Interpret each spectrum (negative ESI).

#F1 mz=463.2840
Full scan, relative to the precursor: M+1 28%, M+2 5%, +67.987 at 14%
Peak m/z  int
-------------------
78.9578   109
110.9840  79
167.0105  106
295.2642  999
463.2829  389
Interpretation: Ion C23H44O7P-, likely [M-H]- of C23H45O7P; structure open. Class: Glycerophospholipids. It comes off at 440 s. Collision energy 40.
Fragment ions: m/z 78.9578 O3P-; m/z 110.9840 CH4O4P-; m/z 167.0105 C4H8O5P-; m/z 295.2642 C19H35O2- (C4H9O5P lost); m/z 463.2829 C23H44O7P- precursor

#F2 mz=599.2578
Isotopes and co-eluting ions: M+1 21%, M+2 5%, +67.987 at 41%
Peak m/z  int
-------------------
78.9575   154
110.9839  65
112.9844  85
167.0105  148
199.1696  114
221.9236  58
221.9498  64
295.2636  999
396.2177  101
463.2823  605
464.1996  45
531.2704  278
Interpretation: No confident match or formula. It comes off at 448 s. Collision energy 40.

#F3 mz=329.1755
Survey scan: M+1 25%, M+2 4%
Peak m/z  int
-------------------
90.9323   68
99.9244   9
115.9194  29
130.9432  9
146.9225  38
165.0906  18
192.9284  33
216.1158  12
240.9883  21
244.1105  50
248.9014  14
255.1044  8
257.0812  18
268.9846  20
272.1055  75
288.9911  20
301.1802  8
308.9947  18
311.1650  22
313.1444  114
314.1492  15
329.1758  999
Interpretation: Ion C20H25O4-, likely [M-H]- of C20H26O4; structure open. It comes off at 442 s. Collision energy 40.
Fragment ions: m/z 165.0906 C10H13O2- (C10H12O2 lost); m/z 244.1105 C15H16O3-•; m/z 257.0812 C15H13O4- (C5H12 lost); m/z 272.1055 C16H16O4-•; m/z 301.1802 C19H25O3- (CO lost); m/z 311.1650 C20H23O3- (H2O lost); m/z 313.1444 C19H21O4- (CH4 lost); m/z 329.1758 C20H25O4- precursor
Possible structures for C20H26O4 [M-H]- (probability): CC(C)(C)c1cc(O)c(-c2cc(O)c(C(C)(C)C)cc2O)cc1O, p=15%; CC(C)(C)c1ccc(-c2ccc(C(C)(C)C)c(O)c2O)c(O)c1O, p=4%; CC(C)(C)c1cc(O)c(O)c(-c2cc(C(C)(C)C)cc(O)c2O)c1, p=3%; not listed, p=78%

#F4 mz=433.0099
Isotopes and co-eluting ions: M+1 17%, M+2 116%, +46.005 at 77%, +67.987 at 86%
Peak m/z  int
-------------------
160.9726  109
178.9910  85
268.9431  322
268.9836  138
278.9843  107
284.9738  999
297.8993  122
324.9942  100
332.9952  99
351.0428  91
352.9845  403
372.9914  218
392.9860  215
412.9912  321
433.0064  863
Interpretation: Not annotated. It comes off at 435 s. Collision energy 40.

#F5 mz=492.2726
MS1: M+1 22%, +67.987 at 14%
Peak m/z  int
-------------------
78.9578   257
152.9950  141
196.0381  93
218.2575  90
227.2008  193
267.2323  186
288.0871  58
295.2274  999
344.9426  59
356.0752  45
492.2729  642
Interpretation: [M-H]- of PE 18:1, C23H44NO8P. It comes off at 438 s. Collision energy 40.
Fragment ions: m/z 78.9578 O3P-; m/z 152.9950 C3H6O5P-; m/z 227.2008 C14H27O2-; m/z 267.2323 C17H31O2-; m/z 295.2274 C18H31O3- (C5H12NO5P lost); m/z 492.2729 C23H43NO8P- precursor

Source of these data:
Sample origin: Edwardsiella tarda
MS platform: Agilent 6470A
Medium: M9 minimal medium
Treatment: control (no arginine)
Time: 5 h
Material: Bacterial cells
Strain: ATCC 15947
Sample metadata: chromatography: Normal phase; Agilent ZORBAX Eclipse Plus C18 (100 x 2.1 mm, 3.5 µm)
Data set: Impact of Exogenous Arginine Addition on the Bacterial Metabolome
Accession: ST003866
